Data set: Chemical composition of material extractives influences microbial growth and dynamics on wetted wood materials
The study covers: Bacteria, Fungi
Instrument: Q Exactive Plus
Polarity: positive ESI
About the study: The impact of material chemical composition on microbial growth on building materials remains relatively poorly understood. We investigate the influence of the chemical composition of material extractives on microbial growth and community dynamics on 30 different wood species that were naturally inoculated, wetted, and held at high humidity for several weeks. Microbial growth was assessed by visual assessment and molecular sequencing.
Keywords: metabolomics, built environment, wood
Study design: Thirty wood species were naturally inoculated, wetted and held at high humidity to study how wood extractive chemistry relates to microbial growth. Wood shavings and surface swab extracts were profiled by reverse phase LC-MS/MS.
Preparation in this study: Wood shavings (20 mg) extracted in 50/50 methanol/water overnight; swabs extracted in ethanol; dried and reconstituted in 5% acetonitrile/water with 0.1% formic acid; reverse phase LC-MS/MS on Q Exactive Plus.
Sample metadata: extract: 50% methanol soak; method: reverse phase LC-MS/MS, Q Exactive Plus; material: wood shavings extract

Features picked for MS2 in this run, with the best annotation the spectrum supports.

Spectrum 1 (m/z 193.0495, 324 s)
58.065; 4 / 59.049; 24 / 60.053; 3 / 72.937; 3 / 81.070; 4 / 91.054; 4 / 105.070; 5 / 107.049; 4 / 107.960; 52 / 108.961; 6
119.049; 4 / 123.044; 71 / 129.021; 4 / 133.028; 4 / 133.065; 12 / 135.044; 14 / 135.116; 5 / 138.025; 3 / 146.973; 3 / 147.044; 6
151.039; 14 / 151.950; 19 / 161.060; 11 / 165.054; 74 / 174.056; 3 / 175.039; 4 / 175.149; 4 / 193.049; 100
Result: Ion formula C10H9O4+; adduct and structure open.

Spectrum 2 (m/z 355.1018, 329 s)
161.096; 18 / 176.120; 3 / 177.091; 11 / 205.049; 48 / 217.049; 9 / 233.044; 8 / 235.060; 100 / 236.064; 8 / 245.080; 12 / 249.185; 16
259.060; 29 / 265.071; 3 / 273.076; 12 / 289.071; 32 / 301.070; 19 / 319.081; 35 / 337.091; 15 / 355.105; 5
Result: Peaks explained: 319.081 C16H15O7+, 301.070 C16H13O6+, 289.071 C15H13O6+, 259.060 C14H11O5+, 235.060 C12H11O5+, 205.049 C11H9O4+. Likely formula C16H18O9 ([M+H]+, ion C16H19O9+).
Ranked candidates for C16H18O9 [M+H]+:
- Biflorin, Cc1cc(=O)c2c(O)c(C3OC(CO)C(O)C(O)C3O)c(O)cc2o1 (0.34)
- Isobiflorin, Cc1cc(=O)c2c(O)cc(O)c(C3OC(CO)C(O)C(O)C3O)c2o1 (0.08)
- not listed (0.58)

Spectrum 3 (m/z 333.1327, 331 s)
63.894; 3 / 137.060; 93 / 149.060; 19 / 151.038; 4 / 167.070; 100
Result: Ion formula C18H21O6+; adduct and structure open.

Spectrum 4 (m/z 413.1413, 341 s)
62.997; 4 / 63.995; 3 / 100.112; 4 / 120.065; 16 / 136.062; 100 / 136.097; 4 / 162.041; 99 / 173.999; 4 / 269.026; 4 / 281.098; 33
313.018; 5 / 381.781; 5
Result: Fragments: 313.018 C8H5N6O8+, 120.065 C4H10NO3+, 100.112 C6H14N+. [M+H]+ of C15H20N6O8: N6-Threonylcarbamoyladenosine, CC(O)C(NC(=O)Nc1ncnc2c1ncn2C1OC(CO)C(O)C1O)C(=O)O, or an isomer much like it.
Ranked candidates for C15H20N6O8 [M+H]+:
- N6-Threonylcarbamoyladenosine, CC(O)C(NC(=O)Nc1ncnc2c1ncn2C1OC(CO)C(O)C1O)C(=O)O (0.38)
- not listed (0.62)

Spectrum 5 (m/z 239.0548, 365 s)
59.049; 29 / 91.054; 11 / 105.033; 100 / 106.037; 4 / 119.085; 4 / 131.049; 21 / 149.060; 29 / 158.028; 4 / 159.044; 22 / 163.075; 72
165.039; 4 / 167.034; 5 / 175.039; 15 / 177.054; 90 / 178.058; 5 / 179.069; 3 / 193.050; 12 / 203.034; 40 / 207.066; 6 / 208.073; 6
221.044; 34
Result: Fragments: 221.044 C11H9O5+, 203.034 C11H7O4+, 177.054 C10H9O3+, 149.060 C9H9O2+, 105.033 C7H5O+, 59.049 C3H7O+. Likely formula C11H10O6 ([M+H]+, ion C11H11O6+).

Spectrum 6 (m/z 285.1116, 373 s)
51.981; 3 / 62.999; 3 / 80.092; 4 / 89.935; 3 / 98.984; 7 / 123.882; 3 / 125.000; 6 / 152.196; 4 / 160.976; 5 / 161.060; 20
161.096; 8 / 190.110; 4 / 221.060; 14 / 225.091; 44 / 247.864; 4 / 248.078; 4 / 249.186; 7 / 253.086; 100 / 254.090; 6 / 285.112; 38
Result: Fragments: 253.086 C16H13O3+, 225.091 C15H13O2+, 221.060 C15H9O2+, 161.060 C10H9O2+. Ion formula C17H17O4+; adduct and structure open.

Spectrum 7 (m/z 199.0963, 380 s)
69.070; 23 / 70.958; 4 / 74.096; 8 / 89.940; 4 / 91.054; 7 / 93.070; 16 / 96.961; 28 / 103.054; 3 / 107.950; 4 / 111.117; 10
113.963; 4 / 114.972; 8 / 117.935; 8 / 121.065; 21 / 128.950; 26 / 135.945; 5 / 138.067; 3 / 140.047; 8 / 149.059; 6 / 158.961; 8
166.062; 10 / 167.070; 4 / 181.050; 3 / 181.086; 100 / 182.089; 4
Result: Main product ions: 181.086 C10H13O3+, 121.065 C8H9O+, 111.117 C8H15+, 93.070 C7H9+, 91.054 C7H7+, 69.070 C5H9+. Likely formula C10H14O4 ([M+H]+, ion C10H15O4+). Class: Phenols.

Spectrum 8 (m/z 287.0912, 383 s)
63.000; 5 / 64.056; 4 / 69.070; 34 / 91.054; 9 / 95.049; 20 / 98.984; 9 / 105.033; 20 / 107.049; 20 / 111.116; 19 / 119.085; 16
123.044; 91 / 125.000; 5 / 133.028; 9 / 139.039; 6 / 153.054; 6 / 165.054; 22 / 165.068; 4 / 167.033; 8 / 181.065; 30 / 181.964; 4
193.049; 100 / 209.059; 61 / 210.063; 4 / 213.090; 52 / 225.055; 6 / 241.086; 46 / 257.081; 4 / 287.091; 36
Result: Main product ions: 213.090 C14H13O2+, 209.059 C14H9O2+, 193.049 C10H9O4+, 123.044 C7H7O2+. Likely formula C16H14O5 ([M+H]+, ion C16H15O5+).

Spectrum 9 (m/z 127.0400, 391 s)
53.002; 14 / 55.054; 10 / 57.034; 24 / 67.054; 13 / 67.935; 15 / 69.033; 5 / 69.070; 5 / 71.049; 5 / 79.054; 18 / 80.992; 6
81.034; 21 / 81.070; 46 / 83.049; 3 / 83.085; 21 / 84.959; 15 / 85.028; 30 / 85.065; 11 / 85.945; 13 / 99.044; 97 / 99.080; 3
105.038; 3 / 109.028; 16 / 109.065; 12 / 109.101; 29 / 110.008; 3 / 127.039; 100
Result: Fragment formulas: 109.028 C6H5O2+, 99.044 C5H7O2+, 85.028 C4H5O2+, 81.034 C5H5O+, 57.034 C3H5O+, 53.002 C3HO+. Ion formula C6H7O3+; adduct and structure open.

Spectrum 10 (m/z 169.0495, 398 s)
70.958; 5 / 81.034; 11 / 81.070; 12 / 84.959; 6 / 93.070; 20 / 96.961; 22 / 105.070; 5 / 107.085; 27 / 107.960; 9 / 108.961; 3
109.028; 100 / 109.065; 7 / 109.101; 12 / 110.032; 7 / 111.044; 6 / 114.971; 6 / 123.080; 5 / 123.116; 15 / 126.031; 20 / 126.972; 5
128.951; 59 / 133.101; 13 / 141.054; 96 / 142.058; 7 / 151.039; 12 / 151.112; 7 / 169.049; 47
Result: Peaks explained: 141.054 C7H9O3+, 109.028 C6H5O2+. Likely formula C8H8O4 ([M+H]+, ion C8H9O4+).
Ranked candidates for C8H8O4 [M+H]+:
- 2,6-Dimethoxyquinone, COC1=CC(=O)C=C(OC)C1=O (0.16)
- 2,5-Dimethoxy-1,4-benzoquinone, COC1=CC(=O)C(OC)=CC1=O (0.10)
- 4,5-dimethoxycyclohexa-3,5-diene-1,2-dione, COC1=CC(=O)C(=O)C=C1OC (0.04)
- 3,5-dimethoxycyclohexa-3,5-diene-1,2-dione, COC1=CC(=O)C(=O)C(OC)=C1 (0.04)
- not listed (0.66)

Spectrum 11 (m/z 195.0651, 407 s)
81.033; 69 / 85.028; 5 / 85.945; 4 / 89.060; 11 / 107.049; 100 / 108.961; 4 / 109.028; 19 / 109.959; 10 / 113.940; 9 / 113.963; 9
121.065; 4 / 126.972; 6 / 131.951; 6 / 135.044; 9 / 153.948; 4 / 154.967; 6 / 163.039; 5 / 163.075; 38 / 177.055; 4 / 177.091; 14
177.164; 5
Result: Peaks explained: 135.044 C8H7O2+, 109.028 C6H5O2+, 107.049 C7H7O+, 81.033 C5H5O+. Likely formula C10H10O4 ([M+H]+, ion C10H11O4+).

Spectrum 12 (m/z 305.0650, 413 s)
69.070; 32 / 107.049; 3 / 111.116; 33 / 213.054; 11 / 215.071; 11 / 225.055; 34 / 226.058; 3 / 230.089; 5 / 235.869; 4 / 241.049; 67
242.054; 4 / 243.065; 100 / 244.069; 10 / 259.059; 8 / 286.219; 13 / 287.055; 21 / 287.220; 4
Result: Fragments: 243.065 C14H11O4+, 241.049 C14H9O4+. Likely formula C15H12O7 ([M+H]+, ion C15H13O7+).

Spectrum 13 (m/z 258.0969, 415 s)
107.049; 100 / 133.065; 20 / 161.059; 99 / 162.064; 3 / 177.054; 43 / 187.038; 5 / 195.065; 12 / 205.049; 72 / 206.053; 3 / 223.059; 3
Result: Peaks explained: 205.049 C11H9O4+, 161.059 C10H9O2+, 107.049 C7H7O+. Likely formula C11H12O6 ([M+NH4]+, ion C11H16NO6+).
Ranked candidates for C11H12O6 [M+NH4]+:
- Eucomic acid, O=C(O)CC(O)(Cc1ccc(O)cc1)C(=O)O (0.33)
- not listed (0.67)

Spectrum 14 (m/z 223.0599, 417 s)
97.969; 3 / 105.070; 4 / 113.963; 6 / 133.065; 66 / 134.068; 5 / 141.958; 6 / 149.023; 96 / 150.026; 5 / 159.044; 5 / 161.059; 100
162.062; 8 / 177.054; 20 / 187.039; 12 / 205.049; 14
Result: Peaks explained: 177.054 C10H9O3+, 161.059 C10H9O2+, 149.023 C8H5O3+, 133.065 C9H9O+. Likely formula C11H10O5 ([M+H]+, ion C11H11O5+).
Ranked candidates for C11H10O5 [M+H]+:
- 2-Succinylbenzoate, O=C(O)CCC(=O)c1ccccc1C(=O)O (0.15)
- not listed (0.85)

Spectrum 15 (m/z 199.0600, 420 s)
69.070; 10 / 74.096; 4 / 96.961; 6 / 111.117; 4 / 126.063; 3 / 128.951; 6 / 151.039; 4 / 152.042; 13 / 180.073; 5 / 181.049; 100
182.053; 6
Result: Fragments: 181.049 C9H9O4+, 69.070 C5H9+. Likely formula C9H10O5 ([M+H]+, ion C9H11O5+). Class: Benzene and substituted derivatives.

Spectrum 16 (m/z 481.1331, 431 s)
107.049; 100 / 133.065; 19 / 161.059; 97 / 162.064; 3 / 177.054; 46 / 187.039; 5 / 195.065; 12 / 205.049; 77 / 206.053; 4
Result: Main product ions: 205.049 C11H9O4+, 161.059 C10H9O2+, 107.049 C7H7O+. Ion formula C22H25O12+; adduct and structure open.
Ranked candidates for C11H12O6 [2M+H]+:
- Eucomic acid, O=C(O)CC(O)(Cc1ccc(O)cc1)C(=O)O (0.30)
- 2-hydroxy-2-[2-(4-hydroxyphenyl)ethyl]propanedioic acid, O=C(O)C(O)(CCc1ccc(O)cc1)C(=O)O (0.04)
- 2-hydroxy-3-[(4-hydroxyphenyl)methyl]butanedioic acid, O=C(O)C(O)C(Cc1ccc(O)cc1)C(=O)O (0.03)
- not listed (0.63)

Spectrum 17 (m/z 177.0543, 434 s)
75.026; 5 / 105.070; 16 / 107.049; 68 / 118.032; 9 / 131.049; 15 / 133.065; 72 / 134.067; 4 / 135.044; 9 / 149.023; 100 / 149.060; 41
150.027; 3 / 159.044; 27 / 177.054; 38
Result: Assigned ions: 149.023 C8H5O3+, 133.065 C9H9O+. Ion formula C10H9O3+; adduct and structure open.

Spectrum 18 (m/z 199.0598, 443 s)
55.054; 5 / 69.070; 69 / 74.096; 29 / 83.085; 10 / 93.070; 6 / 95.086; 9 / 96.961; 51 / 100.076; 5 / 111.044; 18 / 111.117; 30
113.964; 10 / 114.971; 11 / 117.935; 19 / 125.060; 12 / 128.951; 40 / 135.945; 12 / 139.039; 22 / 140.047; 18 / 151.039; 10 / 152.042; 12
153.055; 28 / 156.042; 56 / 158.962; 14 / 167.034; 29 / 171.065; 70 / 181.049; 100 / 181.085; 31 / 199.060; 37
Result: Fragment formulas: 181.049 C9H9O4+, 171.065 C8H11O4+. Likely formula C9H10O5 ([M+H]+, ion C9H11O5+).

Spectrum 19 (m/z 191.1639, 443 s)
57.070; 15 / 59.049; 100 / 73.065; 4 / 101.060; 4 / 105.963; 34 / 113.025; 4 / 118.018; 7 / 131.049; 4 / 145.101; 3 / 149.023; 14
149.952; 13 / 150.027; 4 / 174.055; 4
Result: Fragment formulas: 59.049 C3H7O+, 57.070 C4H9+. Likely formula C10H22O3 ([M+H]+, ion C10H23O3+). Class: Organooxygen compounds.
Ranked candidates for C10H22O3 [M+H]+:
- 1-(1-butoxypropan-2-yloxy)propan-2-ol, CCCCOCC(C)OCC(C)O (0.20)
- 2-(2-butoxypropoxy)propan-1-ol, CCCCOC(C)COC(C)CO (0.04)
- not listed (0.76)

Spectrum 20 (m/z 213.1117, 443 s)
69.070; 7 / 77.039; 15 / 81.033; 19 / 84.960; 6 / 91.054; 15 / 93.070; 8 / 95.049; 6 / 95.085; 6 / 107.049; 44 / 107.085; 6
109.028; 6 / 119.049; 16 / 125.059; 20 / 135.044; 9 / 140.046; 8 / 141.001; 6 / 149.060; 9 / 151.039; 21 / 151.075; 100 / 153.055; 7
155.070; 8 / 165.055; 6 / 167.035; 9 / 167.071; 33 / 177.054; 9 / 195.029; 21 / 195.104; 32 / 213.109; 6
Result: Fragment formulas: 167.071 C9H11O3+, 151.075 C9H11O2+, 107.049 C7H7O+. Likely formula C11H16O4 ([M+H]+, ion C11H17O4+).

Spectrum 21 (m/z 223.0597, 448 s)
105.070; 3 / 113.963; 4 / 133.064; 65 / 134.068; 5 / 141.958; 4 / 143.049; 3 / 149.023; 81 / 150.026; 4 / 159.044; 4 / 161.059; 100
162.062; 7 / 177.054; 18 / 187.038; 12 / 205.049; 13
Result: Assigned ions: 205.049 C11H9O4+, 187.038 C11H7O3+, 177.054 C10H9O3+, 161.059 C10H9O2+, 149.023 C8H5O3+, 133.064 C9H9O+. Likely formula C11H10O5 ([M+H]+, ion C11H11O5+).
Ranked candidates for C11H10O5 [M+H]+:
- 2-Succinylbenzoate, O=C(O)CCC(=O)c1ccccc1C(=O)O (0.18)
- not listed (0.82)

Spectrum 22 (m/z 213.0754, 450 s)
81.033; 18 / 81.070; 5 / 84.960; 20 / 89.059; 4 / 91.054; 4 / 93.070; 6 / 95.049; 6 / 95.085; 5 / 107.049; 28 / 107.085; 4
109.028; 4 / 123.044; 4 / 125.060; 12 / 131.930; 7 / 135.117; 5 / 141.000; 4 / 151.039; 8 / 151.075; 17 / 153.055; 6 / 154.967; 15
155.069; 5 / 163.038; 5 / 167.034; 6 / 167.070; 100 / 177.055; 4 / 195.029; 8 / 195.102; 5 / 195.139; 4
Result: Main product ions: 167.070 C9H11O3+, 151.075 C9H11O2+, 107.049 C7H7O+, 81.033 C5H5O+. Likely formula C10H12O5 ([M+H]+, ion C10H13O5+).
Ranked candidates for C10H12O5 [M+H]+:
- Danielone, COc1cc(C(=O)CO)cc(OC)c1O (0.15)
- COc1cc(CC(=O)O)cc(OC)c1O (0.04)
- not listed (0.81)
